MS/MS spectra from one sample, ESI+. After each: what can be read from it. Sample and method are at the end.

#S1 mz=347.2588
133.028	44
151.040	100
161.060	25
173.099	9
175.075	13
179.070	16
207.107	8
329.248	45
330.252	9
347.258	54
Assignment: Composition C22H35O3+; not identified further. Confidence 1.00. tR 4.6 min.
Annotated peaks: 347.258 precursor; 329.248 C22H33O2+ (H2O lost); 179.070 C10H11O3+; 175.075 C11H11O2+; 161.060 C10H9O2+; 151.040 C8H7O3+; 133.028 C8H5O2+

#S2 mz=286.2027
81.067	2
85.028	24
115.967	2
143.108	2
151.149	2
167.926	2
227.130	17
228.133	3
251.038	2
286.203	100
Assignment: [M+H]+ of C15H27NO4. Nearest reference: CAR 8:1; the fit is partial. The chain is known only by its carbons and double bonds. Belongs to acylcarnitine. tR 2.8 min.
Annotated peaks: 286.203 precursor; 227.130 C12H19O4+ (C3H9N lost); 143.108 C8H15O2+; 85.028 C4H5O2+

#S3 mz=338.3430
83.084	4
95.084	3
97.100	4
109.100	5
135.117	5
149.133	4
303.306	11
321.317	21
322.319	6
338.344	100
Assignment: Lipid FA 22:1 amide (C22H43NO, [M+H]+); chains and positions are not fixed. Confidence 0.96. tR 5.9 min.
Annotated peaks: 338.344 precursor; 321.317 C22H41O+ (NH3 lost); 303.306 C22H39+ (H2O + NH3 lost); 149.133 C11H17+; 135.117 C10H15+; 109.100 C8H13+; 97.100 C7H13+; 95.084 C7H11+; 83.084 C6H11+

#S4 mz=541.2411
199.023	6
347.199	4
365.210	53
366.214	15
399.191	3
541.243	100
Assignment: Likely formula C28H38O9 ([M+Na]+, ion C28H38NaO9+). Confidence 0.96. tR 4.3 min.

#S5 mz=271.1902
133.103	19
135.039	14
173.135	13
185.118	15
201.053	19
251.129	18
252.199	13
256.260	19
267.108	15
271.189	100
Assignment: No confident match or formula. tR 3.6 min.

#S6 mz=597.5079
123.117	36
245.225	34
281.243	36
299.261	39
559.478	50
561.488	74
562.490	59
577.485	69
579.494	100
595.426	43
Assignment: Tentative composition C36H69O6+. Confidence 0.53. tR 5.8 min.
Annotated peaks: 579.494 C36H67O5+ (H2O lost); 561.488 C36H65O4+ (2 H2O lost); 299.261 C18H35O3+; 245.225 C18H29+; 123.117 C9H15+

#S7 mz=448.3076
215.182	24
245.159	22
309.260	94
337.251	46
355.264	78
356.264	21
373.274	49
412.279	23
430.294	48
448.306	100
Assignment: Composition C26H42NO5+; not identified further. Likely class: Steroids and steroid derivatives. Confidence 0.98. tR 3.6 min.
Candidates for C26H41NO5 [M+H]+, with the chance of each: CC(CCC(=O)NCC(=O)O)C1CCC2C3CCC4CC(O)CCC4(C)C3CC(=O)C12C (in silico) (0.05); 7-oxo-glycolithocholate, CC(CCC(=O)NCC(=O)O)C1CCC2C3C(=O)CC4CC(O)CCC4(C)C3CCC12C (0.05); something else (0.90)
Annotated peaks: 448.306 precursor; 430.294 C26H40NO4+ (H2O lost); 373.274 C24H37O3+ (C2H5NO2 lost); 355.264 C24H35O2+ (C2H7NO3 lost); 337.251 C24H33O+; 309.260 C23H33+; 215.182 C16H23+

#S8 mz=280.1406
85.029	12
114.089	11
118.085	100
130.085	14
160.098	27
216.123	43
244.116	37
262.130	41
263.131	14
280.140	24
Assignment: Likely formula C11H21NO7 ([M+H]+, ion C11H22NO7+). Likely class: Carboxylic acids and derivatives. Confidence 0.95. tR 0.3 min.
Candidates for C11H21NO7 [M+H]+, with the chance of each: CC(C)C(NC(C=O)C(O)C(O)C(O)CO)C(=O)O (0.18); CC(C)C(NC1OC(CO)C(O)C(O)C1O)C(=O)O (0.17); N-(1-deoxy-fructopyranos-1-yl)-valine betaine, CC(C)C(NCC1(O)OCC(O)C(O)C1O)C(=O)O (0.04); N-(1-Deoxy-1-fructosyl)valine, CC(C)C(NCC1(O)OC(CO)C(O)C1O)C(=O)O (0.03); something else (0.58)
Annotated peaks: 280.140 precursor; 262.130 C11H20NO6+ (H2O lost); 244.116 C11H18NO5+ (2 H2O lost); 216.123 C10H18NO4+ (CH2O2 + H2O lost); 160.098 C7H14NO3+; 130.085 C6H12NO2+; 118.085 C5H12NO2+; 85.029 C4H5O2+

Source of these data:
Sample origin: Homo sapiens
MS platform: maXis
Preparation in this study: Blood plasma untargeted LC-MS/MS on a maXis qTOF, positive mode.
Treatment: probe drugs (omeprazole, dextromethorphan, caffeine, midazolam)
Material: blood plasma
Clinical group: after antibiotics
Method: LC-MS/MS positive mode maXis
Time: 240 min after dosing
Project: INN - Drug Metabolism Blood
